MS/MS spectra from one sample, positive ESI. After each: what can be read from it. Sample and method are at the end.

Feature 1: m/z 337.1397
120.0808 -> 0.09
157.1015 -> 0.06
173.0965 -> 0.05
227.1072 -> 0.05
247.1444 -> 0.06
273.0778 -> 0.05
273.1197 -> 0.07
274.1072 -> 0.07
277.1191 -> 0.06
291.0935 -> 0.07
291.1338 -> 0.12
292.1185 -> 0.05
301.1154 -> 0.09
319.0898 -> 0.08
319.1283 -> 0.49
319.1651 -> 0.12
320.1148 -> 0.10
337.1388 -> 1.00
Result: Best ion formula, uncertain: C16H21N2O6+. tR 2.6 min.
Assigned peaks: m/z 337.1388 C16H21N2O6+ precursor; m/z 319.1283 C16H19N2O5+ (H2O lost); m/z 292.1185 C15H18NO5+ (CH3NO lost); m/z 291.1338 C15H19N2O4+ (CH2O2 lost); m/z 277.1191 C14H17N2O4+ (C2H4O2 lost); m/z 274.1072 C15H16NO4+ (CH5NO2 lost); m/z 247.1444 C14H19N2O2+ (C2H2O4 lost); m/z 227.1072 C15H15O2+; m/z 173.0965 C12H13O+; m/z 157.1015 C12H13+; m/z 120.0808 C8H10N+

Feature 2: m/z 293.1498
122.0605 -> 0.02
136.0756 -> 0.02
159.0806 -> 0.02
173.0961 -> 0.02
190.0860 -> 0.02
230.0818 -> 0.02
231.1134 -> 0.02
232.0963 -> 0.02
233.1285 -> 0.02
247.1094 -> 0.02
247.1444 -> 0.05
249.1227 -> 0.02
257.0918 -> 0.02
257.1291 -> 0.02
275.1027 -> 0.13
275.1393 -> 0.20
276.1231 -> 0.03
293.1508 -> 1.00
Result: The ion is C15H21N2O4+. tR 2.6 min.
Assigned peaks: m/z 293.1508 C15H21N2O4+ precursor; m/z 276.1231 C15H18NO4+ (NH3 lost); m/z 275.1393 C15H19N2O3+ (H2O lost); m/z 257.1291 C15H17N2O2+ (2 H2O lost); m/z 249.1227 C13H17N2O3+ (C2H4O lost); m/z 247.1444 C14H19N2O2+ (CH2O2 lost); m/z 233.1285 C13H17N2O2+ (C2H4O2 lost); m/z 232.0963 C13H14NO3+ (C2H7NO lost); m/z 231.1134 C13H15N2O2+ (C2H6O2 lost); m/z 230.0818 C13H12NO3+ (C2H9NO lost); m/z 190.0860 C11H12NO2+; m/z 173.0961 C12H13O+; m/z 159.0806 C11H11O+; m/z 136.0756 C8H10NO+; m/z 122.0605 C7H8NO+

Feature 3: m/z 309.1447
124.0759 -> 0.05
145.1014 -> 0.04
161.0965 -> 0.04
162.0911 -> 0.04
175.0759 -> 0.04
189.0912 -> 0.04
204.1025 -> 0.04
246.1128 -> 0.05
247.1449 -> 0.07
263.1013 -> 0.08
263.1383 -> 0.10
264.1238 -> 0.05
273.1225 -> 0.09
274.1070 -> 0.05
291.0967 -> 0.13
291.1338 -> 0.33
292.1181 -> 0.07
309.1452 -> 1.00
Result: The ion is C15H21N2O5+. tR 2.7 min.
Assigned peaks: m/z 309.1452 C15H21N2O5+ precursor; m/z 292.1181 C15H18NO5+ (NH3 lost); m/z 291.1338 C15H19N2O4+ (H2O lost); m/z 274.1070 C15H16NO4+ (H2O + NH3 lost); m/z 264.1238 C14H18NO4+ (CH3NO lost); m/z 247.1449 C14H19N2O2+ (CH2O3 lost); m/z 246.1128 C14H16NO3+ (CH5NO2 lost); m/z 204.1025 C12H14NO2+; m/z 189.0912 C12H13O2+; m/z 175.0759 C11H11O2+; m/z 162.0911 C10H12NO+; m/z 161.0965 C11H13O+; m/z 145.1014 C11H13+; m/z 124.0759 C7H10NO+

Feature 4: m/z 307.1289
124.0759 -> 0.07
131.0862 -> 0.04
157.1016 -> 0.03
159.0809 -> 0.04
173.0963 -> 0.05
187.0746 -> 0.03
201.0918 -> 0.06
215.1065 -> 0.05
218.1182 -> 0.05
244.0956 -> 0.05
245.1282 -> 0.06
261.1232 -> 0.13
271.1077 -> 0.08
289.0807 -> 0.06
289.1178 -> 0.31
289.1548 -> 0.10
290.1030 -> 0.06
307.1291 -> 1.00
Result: The ion is C15H19N2O5+. tR 2.7 min.
Assigned peaks: m/z 307.1291 C15H19N2O5+ precursor; m/z 290.1030 C15H16NO5+ (NH3 lost); m/z 289.1178 C15H17N2O4+ (H2O lost); m/z 271.1077 C15H15N2O3+ (2 H2O lost); m/z 261.1232 C14H17N2O3+ (CH2O2 lost); m/z 245.1282 C14H17N2O2+ (CH2O3 lost); m/z 218.1182 C13H16NO2+ (C2H3NO3 lost); m/z 215.1065 C14H15O2+ (CH4N2O3 lost); m/z 201.0918 C13H13O2+; m/z 187.0746 C12H11O2+; m/z 173.0963 C12H13O+; m/z 159.0809 C11H11O+; m/z 157.1016 C12H13+; m/z 131.0862 C10H11+; m/z 124.0759 C7H10NO+

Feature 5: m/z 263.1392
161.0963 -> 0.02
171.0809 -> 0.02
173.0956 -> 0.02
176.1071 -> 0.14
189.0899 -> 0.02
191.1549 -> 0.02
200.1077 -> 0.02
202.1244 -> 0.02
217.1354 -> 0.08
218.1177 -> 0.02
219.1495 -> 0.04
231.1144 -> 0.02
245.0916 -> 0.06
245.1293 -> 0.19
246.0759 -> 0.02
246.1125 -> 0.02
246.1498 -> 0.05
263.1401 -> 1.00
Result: The ion is C14H19N2O3+. tR 2.8 min.
Assigned peaks: m/z 263.1401 C14H19N2O3+ precursor; m/z 246.1125 C14H16NO3+ (NH3 lost); m/z 245.1293 C14H17N2O2+ (H2O lost); m/z 219.1495 C13H19N2O+ (CO2 lost); m/z 218.1177 C13H16NO2+ (CH3NO lost); m/z 200.1077 C13H14NO+ (CH5NO2 lost); m/z 191.1549 C12H19N2+ (C2O3 lost); m/z 176.1071 C11H14NO+ (C3H5NO2 lost); m/z 173.0956 C12H13O+ (C2H6N2O2 lost); m/z 171.0809 C12H11O+ (C2H8N2O2 lost); m/z 161.0963 C11H13O+

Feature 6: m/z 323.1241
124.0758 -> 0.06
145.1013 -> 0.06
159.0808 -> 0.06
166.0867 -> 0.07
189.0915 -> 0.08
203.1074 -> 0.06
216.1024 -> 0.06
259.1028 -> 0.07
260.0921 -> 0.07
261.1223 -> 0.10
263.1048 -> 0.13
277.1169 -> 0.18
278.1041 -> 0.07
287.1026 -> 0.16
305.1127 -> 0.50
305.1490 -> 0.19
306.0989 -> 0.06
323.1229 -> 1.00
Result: The ion is C15H19N2O6+. tR 2.8 min.
Assigned peaks: m/z 323.1229 C15H19N2O6+ precursor; m/z 305.1127 C15H17N2O5+ (H2O lost); m/z 287.1026 C15H15N2O4+ (2 H2O lost); m/z 260.0921 C14H14NO4+ (CH5NO2 lost); m/z 216.1024 C13H14NO2+; m/z 203.1074 C13H15O2+; m/z 189.0915 C12H13O2+; m/z 166.0867 C9H12NO2+; m/z 159.0808 C11H11O+; m/z 145.1013 C11H13+; m/z 124.0758 C7H10NO+

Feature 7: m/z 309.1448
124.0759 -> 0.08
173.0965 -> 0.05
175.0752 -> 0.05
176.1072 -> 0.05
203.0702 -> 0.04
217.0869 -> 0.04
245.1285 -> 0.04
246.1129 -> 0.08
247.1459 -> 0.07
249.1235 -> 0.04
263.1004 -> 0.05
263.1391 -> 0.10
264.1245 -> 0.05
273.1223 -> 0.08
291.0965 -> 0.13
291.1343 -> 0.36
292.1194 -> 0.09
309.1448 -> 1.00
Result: The ion is C15H21N2O5+. tR 2.8 min.
Assigned peaks: m/z 309.1448 C15H21N2O5+ precursor; m/z 291.1343 C15H19N2O4+ (H2O lost); m/z 263.1391 C14H19N2O3+ (CH2O2 lost); m/z 249.1235 C13H17N2O3+ (C2H4O2 lost); m/z 246.1129 C14H16NO3+ (CH5NO2 lost); m/z 245.1285 C14H17N2O2+ (CH2O2 + H2O lost); m/z 217.0869 C13H13O3+ (C2H8N2O2 lost); m/z 203.0702 C12H11O3+; m/z 176.1072 C11H14NO+; m/z 175.0752 C11H11O2+; m/z 173.0965 C12H13O+; m/z 124.0759 C7H10NO+

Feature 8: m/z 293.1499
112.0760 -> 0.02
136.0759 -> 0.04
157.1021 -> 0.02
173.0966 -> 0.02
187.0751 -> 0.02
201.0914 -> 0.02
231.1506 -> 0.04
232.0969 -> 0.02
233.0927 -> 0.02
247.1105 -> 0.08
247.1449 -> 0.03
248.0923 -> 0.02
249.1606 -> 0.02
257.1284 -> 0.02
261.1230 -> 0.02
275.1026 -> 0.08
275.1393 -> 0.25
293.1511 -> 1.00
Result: The ion is C15H21N2O4+. tR 2.8 min.
Assigned peaks: m/z 293.1511 C15H21N2O4+ precursor; m/z 275.1393 C15H19N2O3+ (H2O lost); m/z 261.1230 C14H17N2O3+ (CH4O lost); m/z 257.1284 C15H17N2O2+ (2 H2O lost); m/z 249.1606 C14H21N2O2+ (CO2 lost); m/z 248.0923 C13H14NO4+ (C2H7N lost); m/z 247.1449 C14H19N2O2+ (CH2O2 lost); m/z 233.0927 C12H13N2O3+ (C3H8O lost); m/z 232.0969 C13H14NO3+ (C2H7NO lost); m/z 201.0914 C13H13O2+ (C2H8N2O2 lost); m/z 187.0751 C12H11O2+; m/z 173.0966 C12H13O+; m/z 157.1021 C12H13+; m/z 136.0759 C8H10NO+; m/z 112.0760 C6H10NO+

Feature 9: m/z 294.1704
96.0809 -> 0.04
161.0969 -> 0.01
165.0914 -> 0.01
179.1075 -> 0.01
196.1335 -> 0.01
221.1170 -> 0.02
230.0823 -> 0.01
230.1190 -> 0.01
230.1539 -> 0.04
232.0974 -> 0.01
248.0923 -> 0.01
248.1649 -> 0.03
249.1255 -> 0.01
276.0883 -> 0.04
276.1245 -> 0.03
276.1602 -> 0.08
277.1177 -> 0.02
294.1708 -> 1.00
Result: The ion is C16H24NO4+. tR 2.8 min.
Assigned peaks: m/z 294.1708 C16H24NO4+ precursor; m/z 276.1602 C16H22NO3+ (H2O lost); m/z 248.1649 C15H22NO2+ (CH2O2 lost); m/z 232.0974 C13H14NO3+ (C3H10O lost); m/z 230.1539 C15H20NO+ (CH2O2 + H2O lost); m/z 221.1170 C13H17O3+ (C3H7NO lost); m/z 196.1335 C11H18NO2+ (C5H6O2 lost); m/z 179.1075 C11H15O2+; m/z 165.0914 C10H13O2+; m/z 161.0969 C11H13O+; m/z 96.0809 C6H10N+

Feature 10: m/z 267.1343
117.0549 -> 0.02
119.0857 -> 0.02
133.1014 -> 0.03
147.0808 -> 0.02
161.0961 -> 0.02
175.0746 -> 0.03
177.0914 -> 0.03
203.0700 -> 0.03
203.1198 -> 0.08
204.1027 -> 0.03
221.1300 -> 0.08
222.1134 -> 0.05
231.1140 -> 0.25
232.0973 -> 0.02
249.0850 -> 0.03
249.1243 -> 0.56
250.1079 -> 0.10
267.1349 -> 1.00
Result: Ion C13H19N2O4+, likely [M+H]+ of C13H18N2O4; structure open. tR 2.8 min.
Assigned peaks: m/z 267.1349 C13H19N2O4+ precursor; m/z 250.1079 C13H16NO4+ (NH3 lost); m/z 249.1243 C13H17N2O3+ (H2O lost); m/z 232.0973 C13H14NO3+ (H2O + NH3 lost); m/z 231.1140 C13H15N2O2+ (2 H2O lost); m/z 222.1134 C12H16NO3+ (CH3NO lost); m/z 204.1027 C12H14NO2+ (CH5NO2 lost); m/z 203.0700 C12H11O3+ (CH8N2O lost); m/z 177.0914 C11H13O2+ (C2H6N2O2 lost); m/z 175.0746 C11H11O2+ (C2H8N2O2 lost); m/z 161.0961 C11H13O+; m/z 147.0808 C10H11O+; m/z 133.1014 C10H13+; m/z 119.0857 C9H11+; m/z 117.0549 C5H9O3+

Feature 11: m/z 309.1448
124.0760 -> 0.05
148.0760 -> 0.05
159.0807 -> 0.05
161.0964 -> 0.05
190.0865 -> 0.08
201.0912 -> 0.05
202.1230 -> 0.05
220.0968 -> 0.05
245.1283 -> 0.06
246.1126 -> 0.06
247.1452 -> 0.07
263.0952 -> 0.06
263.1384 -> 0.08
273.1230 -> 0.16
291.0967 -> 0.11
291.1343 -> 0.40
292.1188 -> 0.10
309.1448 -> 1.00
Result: The ion is C15H21N2O5+. tR 2.9 min.
Assigned peaks: m/z 309.1448 C15H21N2O5+ precursor; m/z 292.1188 C15H18NO5+ (NH3 lost); m/z 291.1343 C15H19N2O4+ (H2O lost); m/z 273.1230 C15H17N2O3+ (2 H2O lost); m/z 263.1384 C14H19N2O3+ (CH2O2 lost); m/z 247.1452 C14H19N2O2+ (CH2O3 lost); m/z 246.1126 C14H16NO3+ (CH5NO2 lost); m/z 245.1283 C14H17N2O2+ (CH2O2 + H2O lost); m/z 220.0968 C12H14NO3+ (C3H7NO2 lost); m/z 202.1230 C13H16NO+; m/z 201.0912 C13H13O2+; m/z 190.0865 C11H12NO2+; m/z 161.0964 C11H13O+; m/z 159.0807 C11H11O+; m/z 148.0760 C9H10NO+; m/z 124.0760 C7H10NO+

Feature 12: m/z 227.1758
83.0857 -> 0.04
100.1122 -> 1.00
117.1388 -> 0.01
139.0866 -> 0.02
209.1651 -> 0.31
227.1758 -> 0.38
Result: The ion is C12H23N2O2+. tR 2.9 min.
Assigned peaks: m/z 227.1758 C12H23N2O2+ precursor; m/z 209.1651 C12H21N2O+ (H2O lost); m/z 100.1122 C6H14N+; m/z 83.0857 C6H11+

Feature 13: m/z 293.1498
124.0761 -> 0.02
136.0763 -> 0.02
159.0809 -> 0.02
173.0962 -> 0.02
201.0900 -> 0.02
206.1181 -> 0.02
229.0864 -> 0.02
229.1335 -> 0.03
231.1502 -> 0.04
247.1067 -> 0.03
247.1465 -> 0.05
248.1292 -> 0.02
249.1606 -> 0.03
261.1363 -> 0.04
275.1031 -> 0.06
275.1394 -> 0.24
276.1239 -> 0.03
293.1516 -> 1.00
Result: The ion is C15H21N2O4+. tR 3.0 min.
Assigned peaks: m/z 293.1516 C15H21N2O4+ precursor; m/z 276.1239 C15H18NO4+ (NH3 lost); m/z 275.1394 C15H19N2O3+ (H2O lost); m/z 249.1606 C14H21N2O2+ (CO2 lost); m/z 248.1292 C14H18NO3+ (CH3NO lost); m/z 231.1502 C14H19N2O+ (CH2O3 lost); m/z 229.1335 C14H17N2O+ (CH2O2 + H2O lost); m/z 229.0864 C14H13O3+ (CH8N2O lost); m/z 206.1181 C12H16NO2+ (C3H5NO2 lost); m/z 173.0962 C12H13O+; m/z 159.0809 C11H11O+; m/z 136.0763 C8H10NO+; m/z 124.0761 C7H10NO+

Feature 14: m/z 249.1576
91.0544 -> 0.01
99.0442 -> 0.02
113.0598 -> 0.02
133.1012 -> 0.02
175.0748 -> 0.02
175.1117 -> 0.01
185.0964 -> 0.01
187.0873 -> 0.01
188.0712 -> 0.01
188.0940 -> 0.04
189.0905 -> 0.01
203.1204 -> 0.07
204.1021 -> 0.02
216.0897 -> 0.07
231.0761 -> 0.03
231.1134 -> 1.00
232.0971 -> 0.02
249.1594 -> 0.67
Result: Unassigned. tR 3.0 min.

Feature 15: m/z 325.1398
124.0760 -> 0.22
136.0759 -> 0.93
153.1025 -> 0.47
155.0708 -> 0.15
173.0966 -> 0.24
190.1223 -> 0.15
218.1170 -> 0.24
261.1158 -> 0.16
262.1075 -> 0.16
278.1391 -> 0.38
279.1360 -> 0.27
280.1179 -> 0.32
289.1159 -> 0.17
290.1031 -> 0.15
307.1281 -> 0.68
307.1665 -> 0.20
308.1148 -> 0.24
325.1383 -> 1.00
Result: The ion is C15H21N2O6+. tR 3.1 min.
Assigned peaks: m/z 325.1383 C15H21N2O6+ precursor; m/z 290.1031 C15H16NO5+ (H2O + NH3 lost); m/z 280.1179 C14H18NO5+ (CH3NO lost); m/z 262.1075 C14H16NO4+ (CH5NO2 lost); m/z 218.1170 C13H16NO2+; m/z 190.1223 C12H16NO+; m/z 173.0966 C12H13O+; m/z 155.0708 C8H11O3+; m/z 153.1025 C8H13N2O+; m/z 136.0759 C8H10NO+; m/z 124.0760 C7H10NO+

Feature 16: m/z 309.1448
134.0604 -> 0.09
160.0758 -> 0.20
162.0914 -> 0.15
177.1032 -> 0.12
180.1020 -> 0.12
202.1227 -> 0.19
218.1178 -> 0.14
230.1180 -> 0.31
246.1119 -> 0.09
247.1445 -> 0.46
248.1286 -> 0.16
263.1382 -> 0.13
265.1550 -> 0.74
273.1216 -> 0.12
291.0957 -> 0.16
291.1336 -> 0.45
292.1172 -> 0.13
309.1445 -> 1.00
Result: The ion is C15H21N2O5+. tR 3.2 min.
Assigned peaks: m/z 309.1445 C15H21N2O5+ precursor; m/z 291.1336 C15H19N2O4+ (H2O lost); m/z 265.1550 C14H21N2O3+ (CO2 lost); m/z 248.1286 C14H18NO3+ (CH3NO2 lost); m/z 247.1445 C14H19N2O2+ (CH2O3 lost); m/z 246.1119 C14H16NO3+ (CH5NO2 lost); m/z 230.1180 C14H16NO2+ (CH5NO3 lost); m/z 218.1178 C13H16NO2+ (C2H5NO3 lost); m/z 202.1227 C13H16NO+; m/z 180.1020 C10H14NO2+; m/z 177.1032 C10H13N2O+; m/z 162.0914 C10H12NO+; m/z 160.0758 C10H10NO+; m/z 134.0604 C8H8NO+

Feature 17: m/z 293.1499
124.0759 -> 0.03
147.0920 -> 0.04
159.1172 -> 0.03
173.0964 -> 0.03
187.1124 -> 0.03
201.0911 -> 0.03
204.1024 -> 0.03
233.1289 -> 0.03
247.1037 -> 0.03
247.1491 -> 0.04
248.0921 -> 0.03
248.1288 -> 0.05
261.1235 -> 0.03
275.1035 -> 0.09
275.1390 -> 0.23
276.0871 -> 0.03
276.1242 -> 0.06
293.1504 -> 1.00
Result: The ion is C15H21N2O4+. tR 3.2 min.
Assigned peaks: m/z 293.1504 C15H21N2O4+ precursor; m/z 276.1242 C15H18NO4+ (NH3 lost); m/z 275.1390 C15H19N2O3+ (H2O lost); m/z 261.1235 C14H17N2O3+ (CH4O lost); m/z 248.1288 C14H18NO3+ (CH3NO lost); m/z 248.0921 C13H14NO4+ (C2H7N lost); m/z 233.1289 C13H17N2O2+ (C2H4O2 lost); m/z 204.1024 C12H14NO2+ (C3H7NO2 lost); m/z 201.0911 C13H13O2+ (C2H8N2O2 lost); m/z 187.1124 C13H15O+; m/z 173.0964 C12H13O+; m/z 159.1172 C12H15+; m/z 147.0920 C9H11N2+; m/z 124.0759 C7H10NO+
Candidates for C15H20N2O4 [M+H]+, with the chance of each: Epiderstatin, CC1CC(C)C(O)=NC1=CC(=O)CC1CC(=O)N=C(O)C1, p=13%; Bripiodionen, CC(C)C1OC(=C2C(=O)C(CC(N)=O)N=C2O)C=CC1C, p=11%; none of these, p=76%

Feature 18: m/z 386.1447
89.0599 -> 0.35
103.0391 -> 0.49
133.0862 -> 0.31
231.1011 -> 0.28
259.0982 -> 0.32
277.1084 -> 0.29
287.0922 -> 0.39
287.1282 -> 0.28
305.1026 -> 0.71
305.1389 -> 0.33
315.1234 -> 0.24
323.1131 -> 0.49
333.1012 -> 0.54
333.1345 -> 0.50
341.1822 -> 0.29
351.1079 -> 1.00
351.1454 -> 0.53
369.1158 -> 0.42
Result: Ion C17H24NO9+, likely [M+NH4]+ of C17H20O9; structure open. tR 3.4 min.
Assigned peaks: m/z 351.1079 C17H19O8+ (H2O + NH3 lost); m/z 323.1131 C16H19O7+ (CH5NO2 lost); m/z 305.1026 C16H17O6+ (CH7NO3 lost); m/z 287.0922 C16H15O5+ (CH9NO4 lost); m/z 231.1011 C14H15O3+; m/z 133.0862 C6H13O3+; m/z 103.0391 C4H7O3+; m/z 89.0599 C4H9O2+

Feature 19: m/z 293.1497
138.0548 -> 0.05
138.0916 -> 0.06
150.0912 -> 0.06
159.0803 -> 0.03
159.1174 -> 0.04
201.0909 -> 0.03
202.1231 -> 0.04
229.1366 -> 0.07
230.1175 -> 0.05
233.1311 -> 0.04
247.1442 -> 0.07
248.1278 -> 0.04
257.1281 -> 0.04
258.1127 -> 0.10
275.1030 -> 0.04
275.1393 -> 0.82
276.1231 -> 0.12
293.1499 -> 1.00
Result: The ion is C15H21N2O4+. tR 3.5 min.
Assigned peaks: m/z 293.1499 C15H21N2O4+ precursor; m/z 276.1231 C15H18NO4+ (NH3 lost); m/z 275.1393 C15H19N2O3+ (H2O lost); m/z 258.1127 C15H16NO3+ (H2O + NH3 lost); m/z 257.1281 C15H17N2O2+ (2 H2O lost); m/z 248.1278 C14H18NO3+ (CH3NO lost); m/z 247.1442 C14H19N2O2+ (CH2O2 lost); m/z 230.1175 C14H16NO2+ (CH5NO2 lost); m/z 202.1231 C13H16NO+ (C2H5NO3 lost); m/z 159.1174 C12H15+; m/z 159.0803 C11H11O+; m/z 150.0912 C9H12NO+; m/z 138.0916 C8H12NO+; m/z 138.0548 C7H8NO2+

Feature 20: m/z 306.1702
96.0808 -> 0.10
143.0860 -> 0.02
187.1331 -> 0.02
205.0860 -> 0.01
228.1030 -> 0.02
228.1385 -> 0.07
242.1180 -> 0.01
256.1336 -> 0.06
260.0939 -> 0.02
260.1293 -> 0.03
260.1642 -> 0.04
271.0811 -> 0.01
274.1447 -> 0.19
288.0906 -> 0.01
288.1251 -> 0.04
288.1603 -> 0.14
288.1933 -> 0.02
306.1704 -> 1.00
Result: Ion C17H24NO4+, likely [M+H]+ of C17H23NO4; structure open. tR 3.5 min.
Assigned peaks: m/z 306.1704 C17H24NO4+ precursor; m/z 288.1603 C17H22NO3+ (H2O lost); m/z 274.1447 C16H20NO3+ (CH4O lost); m/z 260.1642 C16H22NO2+ (CH2O2 lost); m/z 260.1293 C15H18NO3+ (C2H6O lost); m/z 256.1336 C16H18NO2+ (CH6O2 lost); m/z 242.1180 C15H16NO2+ (C2H8O2 lost); m/z 228.1385 C15H18NO+ (C2H6O3 lost); m/z 228.1030 C14H14NO2+ (C3H10O2 lost); m/z 205.0860 C12H13O3+; m/z 187.1331 C10H19O3+; m/z 143.0860 C11H11+; m/z 96.0808 C6H10N+

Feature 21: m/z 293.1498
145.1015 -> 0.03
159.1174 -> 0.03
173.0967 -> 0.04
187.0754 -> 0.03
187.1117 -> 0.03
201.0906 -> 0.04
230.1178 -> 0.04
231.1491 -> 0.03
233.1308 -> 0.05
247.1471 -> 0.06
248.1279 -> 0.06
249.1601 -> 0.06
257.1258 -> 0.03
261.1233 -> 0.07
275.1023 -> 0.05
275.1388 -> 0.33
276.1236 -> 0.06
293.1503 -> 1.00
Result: The ion is C15H21N2O4+. tR 3.5 min.
Assigned peaks: m/z 293.1503 C15H21N2O4+ precursor; m/z 276.1236 C15H18NO4+ (NH3 lost); m/z 275.1388 C15H19N2O3+ (H2O lost); m/z 261.1233 C14H17N2O3+ (CH4O lost); m/z 249.1601 C14H21N2O2+ (CO2 lost); m/z 248.1279 C14H18NO3+ (CH3NO lost); m/z 231.1491 C14H19N2O+ (CH2O3 lost); m/z 230.1178 C14H16NO2+ (CH5NO2 lost); m/z 201.0906 C13H13O2+ (C2H8N2O2 lost); m/z 187.1117 C13H15O+; m/z 187.0754 C12H11O2+; m/z 173.0967 C12H13O+; m/z 159.1174 C12H15+; m/z 145.1015 C11H13+

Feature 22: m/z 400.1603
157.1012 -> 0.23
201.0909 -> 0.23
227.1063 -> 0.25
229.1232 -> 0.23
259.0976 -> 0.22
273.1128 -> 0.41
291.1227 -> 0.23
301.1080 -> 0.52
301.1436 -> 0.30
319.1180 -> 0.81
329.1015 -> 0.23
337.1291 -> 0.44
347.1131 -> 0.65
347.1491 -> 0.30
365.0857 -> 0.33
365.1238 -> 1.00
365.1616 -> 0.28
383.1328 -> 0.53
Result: Ion C18H26NO9+, likely [M+NH4]+ of C18H22O9; structure open. tR 3.6 min.
Assigned peaks: m/z 365.1238 C18H21O8+ (H2O + NH3 lost); m/z 347.1131 C18H19O7+ (2 H2O + NH3 lost); m/z 337.1291 C17H21O7+ (CH5NO2 lost); m/z 329.1015 C18H17O6+ (H9NO3 lost); m/z 319.1180 C17H19O6+ (CH7NO3 lost); m/z 301.1080 C17H17O5+ (CH9NO4 lost); m/z 291.1227 C16H19O5+; m/z 273.1128 C16H17O4+; m/z 259.0976 C15H15O4+; m/z 229.1232 C15H17O2+; m/z 227.1063 C15H15O2+; m/z 201.0909 C13H13O2+; m/z 157.1012 C12H13+

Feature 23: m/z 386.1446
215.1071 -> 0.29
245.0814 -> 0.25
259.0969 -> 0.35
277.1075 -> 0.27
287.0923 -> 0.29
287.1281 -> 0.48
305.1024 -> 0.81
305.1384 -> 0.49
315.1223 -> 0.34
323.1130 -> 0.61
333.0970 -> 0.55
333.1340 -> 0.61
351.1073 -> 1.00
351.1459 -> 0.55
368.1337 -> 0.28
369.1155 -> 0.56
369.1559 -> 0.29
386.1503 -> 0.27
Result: The ion is C17H24NO9+. tR 3.6 min.
Assigned peaks: m/z 368.1337 C17H22NO8+ (H2O lost); m/z 351.1073 C17H19O8+ (H2O + NH3 lost); m/z 333.0970 C17H17O7+ (2 H2O + NH3 lost); m/z 323.1130 C16H19O7+ (CH5NO2 lost); m/z 305.1024 C16H17O6+ (CH7NO3 lost); m/z 287.0923 C16H15O5+ (CH9NO4 lost); m/z 277.1075 C15H17O5+; m/z 259.0969 C15H15O4+; m/z 245.0814 C14H13O4+; m/z 215.1071 C14H15O2+

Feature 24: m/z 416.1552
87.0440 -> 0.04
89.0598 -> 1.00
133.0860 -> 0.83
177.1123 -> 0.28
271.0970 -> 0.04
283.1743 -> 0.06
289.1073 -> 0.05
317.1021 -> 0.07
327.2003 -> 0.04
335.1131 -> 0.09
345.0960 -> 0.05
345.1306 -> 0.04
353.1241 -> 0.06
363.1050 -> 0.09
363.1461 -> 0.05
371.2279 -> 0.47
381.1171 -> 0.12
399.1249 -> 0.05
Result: Ion C18H26NO10+, likely [M+NH4]+ of C18H22O10; structure open. tR 3.6 min.
Assigned peaks: m/z 353.1241 C17H21O8+ (CH5NO2 lost); m/z 335.1131 C17H19O7+ (CH7NO3 lost); m/z 317.1021 C17H17O6+ (CH9NO4 lost); m/z 289.1073 C16H17O5+; m/z 271.0970 C16H15O4+; m/z 177.1123 C8H17O4+; m/z 133.0860 C6H13O3+; m/z 89.0598 C4H9O2+; m/z 87.0440 C4H7O2+

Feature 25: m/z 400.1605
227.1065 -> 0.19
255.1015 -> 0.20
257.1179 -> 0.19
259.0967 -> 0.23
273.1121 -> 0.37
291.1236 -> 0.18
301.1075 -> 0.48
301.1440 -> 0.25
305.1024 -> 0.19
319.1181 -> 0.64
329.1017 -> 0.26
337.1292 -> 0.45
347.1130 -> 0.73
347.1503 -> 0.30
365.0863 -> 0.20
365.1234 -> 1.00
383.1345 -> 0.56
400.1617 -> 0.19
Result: Ion C18H26NO9+, likely [M+NH4]+ of C18H22O9; structure open. tR 3.7 min.
Assigned peaks: m/z 400.1617 C18H26NO9+ precursor; m/z 383.1345 C18H23O9+ (NH3 lost); m/z 365.1234 C18H21O8+ (H2O + NH3 lost); m/z 347.1130 C18H19O7+ (2 H2O + NH3 lost); m/z 337.1292 C17H21O7+ (CH5NO2 lost); m/z 329.1017 C18H17O6+ (H9NO3 lost); m/z 319.1181 C17H19O6+ (CH7NO3 lost); m/z 305.1024 C16H17O6+ (C2H9NO3 lost); m/z 301.1075 C17H17O5+ (CH9NO4 lost); m/z 291.1236 C16H19O5+; m/z 273.1121 C16H17O4+; m/z 259.0967 C15H15O4+; m/z 257.1179 C16H17O3+; m/z 255.1015 C16H15O3+; m/z 227.1065 C15H15O2+

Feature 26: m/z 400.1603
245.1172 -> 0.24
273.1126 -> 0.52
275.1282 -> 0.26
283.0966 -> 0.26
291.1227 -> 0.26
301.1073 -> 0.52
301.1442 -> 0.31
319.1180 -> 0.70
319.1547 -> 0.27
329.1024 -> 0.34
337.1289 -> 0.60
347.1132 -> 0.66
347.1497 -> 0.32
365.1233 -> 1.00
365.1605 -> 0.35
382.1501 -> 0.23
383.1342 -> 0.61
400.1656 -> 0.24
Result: The ion is C18H26NO9+. tR 3.8 min.
Assigned peaks: m/z 383.1342 C18H23O9+ (NH3 lost); m/z 382.1501 C18H24NO8+ (H2O lost); m/z 365.1233 C18H21O8+ (H2O + NH3 lost); m/z 347.1132 C18H19O7+ (2 H2O + NH3 lost); m/z 337.1289 C17H21O7+ (CH5NO2 lost); m/z 329.1024 C18H17O6+ (H9NO3 lost); m/z 319.1180 C17H19O6+ (CH7NO3 lost); m/z 301.1073 C17H17O5+ (CH9NO4 lost); m/z 291.1227 C16H19O5+; m/z 283.0966 C17H15O4+; m/z 275.1282 C16H19O4+; m/z 273.1126 C16H17O4+; m/z 245.1172 C15H17O3+

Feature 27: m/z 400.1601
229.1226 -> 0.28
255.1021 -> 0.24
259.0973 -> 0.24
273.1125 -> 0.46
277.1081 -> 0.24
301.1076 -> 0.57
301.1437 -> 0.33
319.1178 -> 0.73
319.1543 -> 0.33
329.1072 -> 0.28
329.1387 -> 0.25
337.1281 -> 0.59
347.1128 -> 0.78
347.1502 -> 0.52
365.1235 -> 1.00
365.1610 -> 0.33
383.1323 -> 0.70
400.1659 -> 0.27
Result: Ion C18H26NO9+, likely [M+NH4]+ of C18H22O9; structure open. tR 3.9 min.
Assigned peaks: m/z 365.1235 C18H21O8+ (H2O + NH3 lost); m/z 347.1128 C18H19O7+ (2 H2O + NH3 lost); m/z 337.1281 C17H21O7+ (CH5NO2 lost); m/z 319.1178 C17H19O6+ (CH7NO3 lost); m/z 301.1076 C17H17O5+ (CH9NO4 lost); m/z 277.1081 C15H17O5+; m/z 273.1125 C16H17O4+; m/z 259.0973 C15H15O4+; m/z 255.1021 C16H15O3+; m/z 229.1226 C15H17O2+

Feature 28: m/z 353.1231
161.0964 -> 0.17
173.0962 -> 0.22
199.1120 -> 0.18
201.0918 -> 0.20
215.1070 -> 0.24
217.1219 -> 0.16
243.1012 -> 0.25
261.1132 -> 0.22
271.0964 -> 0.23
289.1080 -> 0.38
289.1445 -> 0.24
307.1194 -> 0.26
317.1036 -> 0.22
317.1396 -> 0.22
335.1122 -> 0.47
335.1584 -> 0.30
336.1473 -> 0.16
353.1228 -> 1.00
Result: The ion is C17H21O8+. Possibly formed in the source. tR 3.9 min.
Assigned peaks: m/z 353.1228 C17H21O8+ precursor; m/z 335.1122 C17H19O7+ (H2O lost); m/z 289.1080 C16H17O5+ (CH2O2 + H2O lost); m/z 271.0964 C16H15O4+ (CH6O4 lost); m/z 261.1132 C15H17O4+ (C2H4O4 lost); m/z 243.1012 C15H15O3+; m/z 217.1219 C14H17O2+; m/z 215.1070 C14H15O2+; m/z 201.0918 C13H13O2+; m/z 199.1120 C14H15O+; m/z 173.0962 C12H13O+; m/z 161.0964 C11H13O+

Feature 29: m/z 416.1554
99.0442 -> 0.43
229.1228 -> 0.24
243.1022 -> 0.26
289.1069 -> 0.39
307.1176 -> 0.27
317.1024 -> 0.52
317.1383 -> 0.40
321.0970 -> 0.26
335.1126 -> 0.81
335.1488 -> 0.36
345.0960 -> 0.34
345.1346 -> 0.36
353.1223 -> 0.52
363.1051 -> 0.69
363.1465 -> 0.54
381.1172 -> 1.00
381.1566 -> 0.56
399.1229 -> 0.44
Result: Ion C18H26NO10+, likely [M+NH4]+ of C18H22O10; structure open. tR 4.0 min.
Assigned peaks: m/z 381.1172 C18H21O9+ (H2O + NH3 lost); m/z 335.1126 C17H19O7+ (CH7NO3 lost); m/z 321.0970 C16H17O7+ (C2H9NO3 lost); m/z 317.1024 C17H17O6+ (CH9NO4 lost); m/z 307.1176 C16H19O6+; m/z 289.1069 C16H17O5+; m/z 243.1022 C15H15O3+; m/z 229.1228 C15H17O2+; m/z 99.0442 C5H7O2+

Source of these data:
Source given for the study: environmental samples
Acquired on: Q Exactive
Study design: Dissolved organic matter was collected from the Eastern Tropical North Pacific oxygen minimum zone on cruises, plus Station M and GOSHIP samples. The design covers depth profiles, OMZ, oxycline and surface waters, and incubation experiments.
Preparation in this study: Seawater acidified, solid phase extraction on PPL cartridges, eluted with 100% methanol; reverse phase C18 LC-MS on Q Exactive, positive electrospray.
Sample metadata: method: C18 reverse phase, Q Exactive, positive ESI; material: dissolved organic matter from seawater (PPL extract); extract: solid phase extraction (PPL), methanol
Project: Lab ETNP 2017 and 2018
Accession: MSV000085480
